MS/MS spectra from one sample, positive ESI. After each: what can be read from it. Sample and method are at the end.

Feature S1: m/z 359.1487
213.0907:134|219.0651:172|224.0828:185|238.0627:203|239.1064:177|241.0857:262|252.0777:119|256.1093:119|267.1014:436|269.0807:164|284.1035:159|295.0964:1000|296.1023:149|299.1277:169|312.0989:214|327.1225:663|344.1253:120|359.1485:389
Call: C20H23O6+; most likely C20H22O6 as [M+H]+. No structure assigned. (p = 0.84). CE 27.5.
Peak formulas, by exact mass: 213.0907 = C14H13O2+ | 219.0651 = C12H11O4+ | 224.0828 = C15H12O2+• | 238.0627 = C15H10O3+• | 239.1064 = C16H15O2+ | 241.0857 = C15H13O3+ | 252.0777 = C16H12O3+• | 256.1093 = C16H16O3+• | 267.1014 = C17H15O3+ | 269.0807 = C16H13O4+ | 295.0964 = C18H15O4+ | 299.1277 = C18H19O4+ | 312.0989 = C18H16O5+• | 327.1225 = C19H19O5+ | 344.1253 = C19H20O6+• | 359.1485 = precursor

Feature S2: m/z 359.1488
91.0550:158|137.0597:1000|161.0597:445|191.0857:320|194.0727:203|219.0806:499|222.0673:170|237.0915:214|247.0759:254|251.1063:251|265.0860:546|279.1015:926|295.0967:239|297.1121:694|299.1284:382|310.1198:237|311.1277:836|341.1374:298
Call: Ion formula C20H23O6+; adduct and structure open. (p = 1.00). CE 27.5.
Peak formulas, by exact mass: 91.0550 = C7H7+ | 137.0597 = C8H9O2+ | 161.0597 = C10H9O2+ | 191.0857 = C15H11+ | 194.0727 = C14H10O+• | 222.0673 = C15H10O2+• | 237.0915 = C16H13O2+ | 247.0759 = C17H11O2+ | 251.1063 = C17H15O2+ | 265.0860 = C17H13O3+ | 279.1015 = C18H15O3+ | 295.0967 = C18H15O4+ | 297.1121 = C18H17O4+ | 299.1284 = C18H19O4+ | 310.1198 = C19H18O4+• | 311.1277 = C19H19O4+

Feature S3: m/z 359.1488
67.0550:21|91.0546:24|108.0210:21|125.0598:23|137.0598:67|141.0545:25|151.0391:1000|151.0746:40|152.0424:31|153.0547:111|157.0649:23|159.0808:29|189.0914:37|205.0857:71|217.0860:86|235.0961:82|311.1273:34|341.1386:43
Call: C20H23O6+; most likely C20H22O6 as [M+H]+. No structure assigned. (p = 0.85). CE 27.5.
Candidates for C20H22O6 [M+H]+, with the chance of each: 0.21 COc1cc(C(=O)C(C)C(C)C(=O)c2ccc(O)c(OC)c2)ccc1O | 0.14 COc1cc(C(=O)C2COC(c3ccc(O)c(OC)c3)C2C)ccc1O | 0.65 not listed
Peak formulas, by exact mass: 137.0598 = C8H9O2+ | 151.0391 = C8H7O3+ | 153.0547 = C8H9O3+ | 205.0857 = C12H13O3+ | 217.0860 = C13H13O3+ | 235.0961 = C13H15O4+ | 341.1386 = C20H21O5+

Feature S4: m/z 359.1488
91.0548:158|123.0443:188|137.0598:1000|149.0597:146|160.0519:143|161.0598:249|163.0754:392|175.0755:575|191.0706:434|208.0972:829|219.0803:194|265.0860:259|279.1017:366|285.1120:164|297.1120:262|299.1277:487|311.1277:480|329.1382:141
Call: Ion formula C20H23O6+; adduct and structure open. (p = 1.00). CE 27.5.
Peak formulas, by exact mass: 91.0548 = C7H7+ | 123.0443 = C7H7O2+ | 137.0598 = C8H9O2+ | 149.0597 = C9H9O2+ | 160.0519 = C10H8O2+• | 161.0598 = C10H9O2+ | 163.0754 = C10H11O2+ | 175.0755 = C11H11O2+ | 191.0706 = C11H11O3+ | 265.0860 = C17H13O3+ | 279.1017 = C18H15O3+ | 285.1120 = C17H17O4+ | 297.1120 = C18H17O4+ | 299.1277 = C18H19O4+ | 311.1277 = C19H19O4+ | 329.1382 = C19H21O5+

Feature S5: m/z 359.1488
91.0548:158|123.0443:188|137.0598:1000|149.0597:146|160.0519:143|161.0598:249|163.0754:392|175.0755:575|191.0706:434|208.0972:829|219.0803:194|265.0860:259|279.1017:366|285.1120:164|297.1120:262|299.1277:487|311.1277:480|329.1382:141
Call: Ion formula C20H23O6+; adduct and structure open. (p = 1.00). CE 27.5.
Peak formulas, by exact mass: 91.0548 = C7H7+ | 123.0443 = C7H7O2+ | 137.0598 = C8H9O2+ | 149.0597 = C9H9O2+ | 160.0519 = C10H8O2+• | 161.0598 = C10H9O2+ | 163.0754 = C10H11O2+ | 175.0755 = C11H11O2+ | 191.0706 = C11H11O3+ | 265.0860 = C17H13O3+ | 279.1017 = C18H15O3+ | 285.1120 = C17H17O4+ | 297.1120 = C18H17O4+ | 299.1277 = C18H19O4+ | 311.1277 = C19H19O4+ | 329.1382 = C19H21O5+

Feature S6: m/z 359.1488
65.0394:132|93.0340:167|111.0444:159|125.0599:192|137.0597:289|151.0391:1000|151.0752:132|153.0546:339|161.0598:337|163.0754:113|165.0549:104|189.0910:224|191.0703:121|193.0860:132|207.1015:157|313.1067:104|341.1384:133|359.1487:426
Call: C20H23O6+; most likely C20H22O6 as [M+H]+. No structure assigned. (p = 0.83). CE 27.5.
Peak formulas, by exact mass: 65.0394 = C5H5+ | 93.0340 = C6H5O+ | 111.0444 = C6H7O2+ | 125.0599 = C7H9O2+ | 137.0597 = C8H9O2+ | 151.0391 = C8H7O3+ | 151.0752 = C9H11O2+ | 153.0546 = C8H9O3+ | 161.0598 = C10H9O2+ | 163.0754 = C10H11O2+ | 165.0549 = C9H9O3+ | 189.0910 = C12H13O2+ | 191.0703 = C11H11O3+ | 193.0860 = C11H13O3+ | 207.1015 = C12H15O3+ | 313.1067 = C18H17O5+ | 341.1384 = C20H21O5+ | 359.1487 = precursor

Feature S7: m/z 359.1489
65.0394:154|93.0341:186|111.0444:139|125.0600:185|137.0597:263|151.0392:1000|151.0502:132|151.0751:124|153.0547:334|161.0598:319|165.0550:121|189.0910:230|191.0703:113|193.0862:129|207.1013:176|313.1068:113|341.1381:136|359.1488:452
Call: C20H23O6+; most likely C20H22O6 as [M+H]+. No structure assigned. (p = 0.83). CE 27.5.
Peak formulas, by exact mass: 65.0394 = C5H5+ | 93.0341 = C6H5O+ | 111.0444 = C6H7O2+ | 125.0600 = C7H9O2+ | 137.0597 = C8H9O2+ | 151.0392 = C8H7O3+ | 151.0751 = C9H11O2+ | 153.0547 = C8H9O3+ | 161.0598 = C10H9O2+ | 165.0550 = C9H9O3+ | 189.0910 = C12H13O2+ | 191.0703 = C11H11O3+ | 193.0862 = C11H13O3+ | 207.1013 = C12H15O3+ | 313.1068 = C18H17O5+ | 341.1381 = C20H21O5+ | 359.1488 = precursor

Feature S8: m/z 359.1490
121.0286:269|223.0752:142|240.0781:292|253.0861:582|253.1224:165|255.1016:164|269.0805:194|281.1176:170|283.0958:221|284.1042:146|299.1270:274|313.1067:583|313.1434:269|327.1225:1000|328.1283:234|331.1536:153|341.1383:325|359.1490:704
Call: C20H23O6+; most likely C20H22O6 as [M+H]+. No structure assigned. Class: 2-arylbenzofuran flavonoids. (p = 0.96). CE 27.5.
Candidates for C20H22O6 [M+H]+, with the chance of each: 0.49 COc1cc(-c2cc3cc(CCCO)cc(OC)c3o2)cc(OC)c1O | 0.51 not listed
Peak formulas, by exact mass: 121.0286 = C7H5O2+ | 223.0752 = C15H11O2+ | 240.0781 = C15H12O3+• | 253.0861 = C16H13O3+ | 253.1224 = C17H17O2+ | 255.1016 = C16H15O3+ | 269.0805 = C16H13O4+ | 281.1176 = C18H17O3+ | 284.1042 = C17H16O4+• | 313.1067 = C18H17O5+ | 313.1434 = C19H21O4+ | 327.1225 = C19H19O5+ | 331.1536 = C19H23O5+ | 341.1383 = C20H21O5+ | 359.1490 = precursor

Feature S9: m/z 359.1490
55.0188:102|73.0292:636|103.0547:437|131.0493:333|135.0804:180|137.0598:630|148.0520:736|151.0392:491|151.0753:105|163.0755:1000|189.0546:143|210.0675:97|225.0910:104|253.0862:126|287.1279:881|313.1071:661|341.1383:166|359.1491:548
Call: C20H23O6+; most likely C20H22O6 as [M+H]+. No structure assigned. Class: 2-arylbenzofuran flavonoids. (p = 0.97). CE 27.5.
Candidates for C20H22O6 [M+H]+, with the chance of each: 0.21 COc1cc(C2Oc3c(OC)cc(C(=O)CCO)cc3C2C)ccc1O (in silico) | 0.79 not listed
Peak formulas, by exact mass: 55.0188 = C3H3O+ | 73.0292 = C3H5O2+ | 103.0547 = C8H7+ | 131.0493 = C9H7O+ | 135.0804 = C9H11O+ | 137.0598 = C8H9O2+ | 148.0520 = C9H8O2+• | 151.0392 = C8H7O3+ | 151.0753 = C9H11O2+ | 163.0755 = C10H11O2+ | 189.0546 = C11H9O3+ | 225.0910 = C15H13O2+ | 253.0862 = C16H13O3+ | 287.1279 = C17H19O4+ | 313.1071 = C18H17O5+ | 341.1383 = C20H21O5+ | 359.1491 = precursor

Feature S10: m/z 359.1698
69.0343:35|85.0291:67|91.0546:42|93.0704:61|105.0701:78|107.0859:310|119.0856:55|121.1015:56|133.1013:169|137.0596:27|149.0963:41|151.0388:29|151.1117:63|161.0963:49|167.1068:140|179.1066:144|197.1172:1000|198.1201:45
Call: C17H27O8+; most likely C17H26O8 as [M+H]+. No structure assigned. (p = 0.98). CE 27.5.
Peak formulas, by exact mass: 85.0291 = C4H5O2+ | 91.0546 = C7H7+ | 93.0704 = C7H9+ | 105.0701 = C8H9+ | 107.0859 = C8H11+ | 119.0856 = C9H11+ | 121.1015 = C9H13+ | 133.1013 = C10H13+ | 149.0963 = C10H13O+ | 151.1117 = C10H15O+ | 161.0963 = C11H13O+ | 167.1068 = C10H15O2+ | 179.1066 = C11H15O2+ | 197.1172 = C11H17O3+

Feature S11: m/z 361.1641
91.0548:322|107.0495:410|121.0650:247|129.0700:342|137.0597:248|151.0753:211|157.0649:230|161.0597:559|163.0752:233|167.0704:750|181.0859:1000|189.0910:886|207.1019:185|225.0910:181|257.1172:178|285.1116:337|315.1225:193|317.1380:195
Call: Ion formula C20H25O6+; adduct and structure open. (p = 1.00). CE 27.5.
Peak formulas, by exact mass: 91.0548 = C7H7+ | 107.0495 = C7H7O+ | 121.0650 = C8H9O+ | 129.0700 = C10H9+ | 137.0597 = C8H9O2+ | 151.0753 = C9H11O2+ | 157.0649 = C11H9O+ | 161.0597 = C10H9O2+ | 163.0752 = C10H11O2+ | 167.0704 = C9H11O3+ | 181.0859 = C10H13O3+ | 189.0910 = C12H13O2+ | 207.1019 = C12H15O3+ | 225.0910 = C15H13O2+ | 257.1172 = C16H17O3+ | 315.1225 = C18H19O5+ | 317.1380 = C18H21O5+

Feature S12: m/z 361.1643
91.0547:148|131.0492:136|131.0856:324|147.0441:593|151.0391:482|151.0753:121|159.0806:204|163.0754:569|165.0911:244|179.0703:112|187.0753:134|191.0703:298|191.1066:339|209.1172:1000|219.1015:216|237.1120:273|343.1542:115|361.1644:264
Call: Ion formula C20H25O6+; adduct and structure open. Class: Stilbenes. (p = 1.00). CE 27.5.
Peak formulas, by exact mass: 91.0547 = C7H7+ | 131.0492 = C9H7O+ | 131.0856 = C10H11+ | 147.0441 = C9H7O2+ | 151.0391 = C8H7O3+ | 151.0753 = C9H11O2+ | 159.0806 = C11H11O+ | 163.0754 = C10H11O2+ | 165.0911 = C10H13O2+ | 179.0703 = C10H11O3+ | 187.0753 = C12H11O2+ | 191.0703 = C11H11O3+ | 191.1066 = C12H15O2+ | 209.1172 = C12H17O3+ | 219.1015 = C13H15O3+ | 237.1120 = C13H17O4+ | 343.1542 = C20H23O5+ | 361.1644 = precursor

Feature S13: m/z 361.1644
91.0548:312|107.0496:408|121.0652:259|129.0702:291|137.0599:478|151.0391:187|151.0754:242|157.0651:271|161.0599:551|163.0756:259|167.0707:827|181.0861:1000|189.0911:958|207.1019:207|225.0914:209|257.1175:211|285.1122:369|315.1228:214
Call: Ion formula C20H25O6+; adduct and structure open. (p = 1.00). CE 27.5.
Peak formulas, by exact mass: 91.0548 = C7H7+ | 107.0496 = C7H7O+ | 121.0652 = C8H9O+ | 129.0702 = C10H9+ | 137.0599 = C8H9O2+ | 151.0391 = C8H7O3+ | 151.0754 = C9H11O2+ | 157.0651 = C11H9O+ | 161.0599 = C10H9O2+ | 163.0756 = C10H11O2+ | 167.0707 = C9H11O3+ | 181.0861 = C10H13O3+ | 189.0911 = C12H13O2+ | 207.1019 = C12H15O3+ | 225.0914 = C15H13O2+ | 257.1175 = C16H17O3+ | 285.1122 = C17H17O4+ | 315.1228 = C18H19O5+

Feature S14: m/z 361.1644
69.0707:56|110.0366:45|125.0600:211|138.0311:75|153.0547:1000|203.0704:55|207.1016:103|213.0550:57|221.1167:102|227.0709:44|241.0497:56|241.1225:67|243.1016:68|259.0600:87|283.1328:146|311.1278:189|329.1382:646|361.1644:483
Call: C20H25O6+; most likely C20H24O6 as [M+H]+. No structure assigned. (p = 0.92). CE 27.5.
Peak formulas, by exact mass: 69.0707 = C5H9+ | 125.0600 = C7H9O2+ | 153.0547 = C8H9O3+ | 203.0704 = C12H11O3+ | 207.1016 = C12H15O3+ | 213.0550 = C13H9O3+ | 221.1167 = C13H17O3+ | 227.0709 = C14H11O3+ | 241.1225 = C16H17O2+ | 243.1016 = C15H15O3+ | 259.0600 = C14H11O5+ | 283.1328 = C18H19O3+ | 311.1278 = C19H19O4+ | 329.1382 = C19H21O5+ | 361.1644 = precursor

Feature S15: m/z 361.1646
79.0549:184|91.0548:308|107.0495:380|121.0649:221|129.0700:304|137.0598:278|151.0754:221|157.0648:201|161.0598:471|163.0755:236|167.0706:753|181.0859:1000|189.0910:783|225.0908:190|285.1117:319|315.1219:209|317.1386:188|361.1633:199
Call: Ion formula C20H25O6+; adduct and structure open. (p = 1.00). CE 27.5.
Peak formulas, by exact mass: 79.0549 = C6H7+ | 91.0548 = C7H7+ | 107.0495 = C7H7O+ | 121.0649 = C8H9O+ | 129.0700 = C10H9+ | 137.0598 = C8H9O2+ | 151.0754 = C9H11O2+ | 157.0648 = C11H9O+ | 161.0598 = C10H9O2+ | 163.0755 = C10H11O2+ | 167.0706 = C9H11O3+ | 181.0859 = C10H13O3+ | 189.0910 = C12H13O2+ | 225.0908 = C15H13O2+ | 285.1117 = C17H17O4+ | 317.1386 = C18H21O5+ | 361.1633 = precursor

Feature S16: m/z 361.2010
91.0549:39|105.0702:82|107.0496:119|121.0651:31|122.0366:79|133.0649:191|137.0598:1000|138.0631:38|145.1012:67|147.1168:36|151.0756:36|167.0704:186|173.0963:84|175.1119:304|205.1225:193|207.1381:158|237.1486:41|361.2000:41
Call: Ion formula C21H29O5+; adduct and structure open. Class: Dibenzylbutane lignans. (p = 1.00). CE 27.5.
Peak formulas, by exact mass: 105.0702 = C8H9+ | 107.0496 = C7H7O+ | 133.0649 = C9H9O+ | 137.0598 = C8H9O2+ | 145.1012 = C11H13+ | 167.0704 = C9H11O3+ | 173.0963 = C12H13O+ | 175.1119 = C12H15O+ | 205.1225 = C13H17O2+ | 207.1381 = C13H19O2+ | 237.1486 = C14H21O3+ | 361.2000 = precursor

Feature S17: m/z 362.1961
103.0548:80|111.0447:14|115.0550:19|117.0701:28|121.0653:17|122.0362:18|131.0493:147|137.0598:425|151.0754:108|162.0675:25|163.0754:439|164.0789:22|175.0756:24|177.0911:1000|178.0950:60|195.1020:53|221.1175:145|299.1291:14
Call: C20H28NO5+; most likely C20H24O5 as [M+NH4]+. No structure assigned. (p = 0.98). CE 27.5.
Peak formulas, by exact mass: 103.0548 = C8H7+ | 131.0493 = C9H7O+ | 137.0598 = C8H9O2+ | 151.0754 = C9H11O2+ | 163.0754 = C10H11O2+ | 177.0911 = C11H13O2+ | 195.1020 = C11H15O3+ | 221.1175 = C13H17O3+

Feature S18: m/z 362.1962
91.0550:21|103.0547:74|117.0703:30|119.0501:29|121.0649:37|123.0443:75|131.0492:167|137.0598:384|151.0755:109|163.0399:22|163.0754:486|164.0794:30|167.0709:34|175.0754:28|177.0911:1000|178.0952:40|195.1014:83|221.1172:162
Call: C20H28NO5+; most likely C20H24O5 as [M+NH4]+. No structure assigned. (p = 0.98). CE 27.5.
Peak formulas, by exact mass: 103.0547 = C8H7+ | 123.0443 = C7H7O2+ | 131.0492 = C9H7O+ | 137.0598 = C8H9O2+ | 151.0755 = C9H11O2+ | 163.0754 = C10H11O2+ | 177.0911 = C11H13O2+ | 195.1014 = C11H15O3+ | 221.1172 = C13H17O3+

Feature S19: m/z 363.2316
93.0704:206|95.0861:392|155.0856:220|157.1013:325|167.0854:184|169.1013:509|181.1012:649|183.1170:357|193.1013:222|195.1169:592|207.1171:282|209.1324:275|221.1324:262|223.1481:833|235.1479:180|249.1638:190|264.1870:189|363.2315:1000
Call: Ion formula C25H31O2+; adduct and structure open. (p = 0.98). CE 27.5.
Peak formulas, by exact mass: 93.0704 = C7H9+ | 95.0861 = C7H11+ | 155.0856 = C12H11+ | 157.1013 = C12H13+ | 167.0854 = C13H11+ | 169.1013 = C13H13+ | 181.1012 = C14H13+ | 183.1170 = C14H15+ | 193.1013 = C15H13+ | 195.1169 = C15H15+ | 207.1171 = C16H15+ | 209.1324 = C16H17+ | 221.1324 = C17H17+ | 223.1481 = C17H19+ | 235.1479 = C18H19+ | 249.1638 = C19H21+ | 264.1870 = C20H24+• | 363.2315 = precursor

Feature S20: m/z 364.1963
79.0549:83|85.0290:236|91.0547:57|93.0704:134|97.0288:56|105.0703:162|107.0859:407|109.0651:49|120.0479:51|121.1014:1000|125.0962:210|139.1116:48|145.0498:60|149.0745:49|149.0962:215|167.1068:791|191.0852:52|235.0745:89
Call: Tentative: [(2S,3R,4S,5S,6R)-3,4,5-trihydroxy-6-(hydroxymethyl)oxan-2-yl] (2E,6E)-8-hydroxy-2,6-dimethylocta-2,6-dienoate (C16H26O8, [M+NH4]+), CC(=CCO)CCC=C(C)C(=O)OC1OC(CO)C(O)C(O)C1O, or a close isomer. Class: Prenol lipids. CE 27.5.
Peak formulas, by exact mass: 79.0549 = C6H7+ | 85.0290 = C4H5O2+ | 91.0547 = C7H7+ | 93.0704 = C7H9+ | 97.0288 = C5H5O2+ | 105.0703 = C8H9+ | 107.0859 = C8H11+ | 121.1014 = C9H13+ | 139.1116 = C9H15O+ | 145.0498 = C6H9O4+ | 149.0962 = C10H13O+ | 167.1068 = C10H15O2+

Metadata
Study organism: Schisandra chinensis
Mass spectrometer: Q Exactive
Project: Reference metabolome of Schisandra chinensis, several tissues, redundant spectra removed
